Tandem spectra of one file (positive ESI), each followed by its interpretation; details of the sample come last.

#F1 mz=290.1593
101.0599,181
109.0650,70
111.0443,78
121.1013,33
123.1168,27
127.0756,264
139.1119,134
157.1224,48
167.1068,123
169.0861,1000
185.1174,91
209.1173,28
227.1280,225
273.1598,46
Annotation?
Ion C13H24NO6+, likely [M+NH4]+ of C13H20O6; structure open. RT = 689 s.
Candidates for C13H20O6 [M+NH4]+, with the chance of each: 6,8-dioxotridecanedioic acid, O=C(O)CCCCC(=O)CC(=O)CCCCC(=O)O 5%; CCC1CC(=O)OC(C)CC(=O)OC(C)CC(=O)O1 3%; CC(C)(CC(=O)CC(=O)CC(C)(C)C(=O)O)C(=O)O (in silico) 3%; not listed 89%

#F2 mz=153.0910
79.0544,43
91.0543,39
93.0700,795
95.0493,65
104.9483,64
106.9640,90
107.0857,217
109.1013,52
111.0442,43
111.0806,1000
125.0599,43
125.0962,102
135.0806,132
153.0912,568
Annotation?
Composition C9H13O2+; not identified further. RT = 682 s

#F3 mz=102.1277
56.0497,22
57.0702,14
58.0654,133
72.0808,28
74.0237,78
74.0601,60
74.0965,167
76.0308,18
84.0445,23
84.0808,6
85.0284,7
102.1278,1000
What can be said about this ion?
Ion C6H16N+, likely [M+H]+ of C6H15N; structure open. Likely class: Organonitrogen compounds. RT = 688 s.
Candidates for C6H15N [M+H]+, with the chance of each: Triethylamine, CCN(CC)CC 57%; hexylamine, CCCCCCN 4%; not listed 39%

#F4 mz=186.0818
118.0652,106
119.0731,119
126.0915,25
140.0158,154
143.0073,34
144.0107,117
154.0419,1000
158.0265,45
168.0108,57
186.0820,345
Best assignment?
Unknown. RT = 690 s

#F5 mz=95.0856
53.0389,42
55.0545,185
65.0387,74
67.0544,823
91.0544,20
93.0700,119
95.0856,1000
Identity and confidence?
Composition C7H11+; not identified further. RT = 683 s.
Candidates for C7H12O [M+H-H2O]+, with the chance of each: 2E,4Z-Heptadien-1-ol, CCC=CC=CCO 11%; not listed 89%

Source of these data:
Mass spectrometer: Q Exactive HF
Preparation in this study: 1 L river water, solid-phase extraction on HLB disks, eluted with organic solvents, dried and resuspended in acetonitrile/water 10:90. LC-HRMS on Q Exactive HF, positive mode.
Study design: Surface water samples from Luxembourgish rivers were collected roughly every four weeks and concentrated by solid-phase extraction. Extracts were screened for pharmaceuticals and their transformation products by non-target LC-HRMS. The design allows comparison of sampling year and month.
Method: LC-HRMS Q Exactive HF, positive mode
Setting: river, Luxembourg monitoring
Extract: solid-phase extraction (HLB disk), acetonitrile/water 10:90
Material: river surface water
Project: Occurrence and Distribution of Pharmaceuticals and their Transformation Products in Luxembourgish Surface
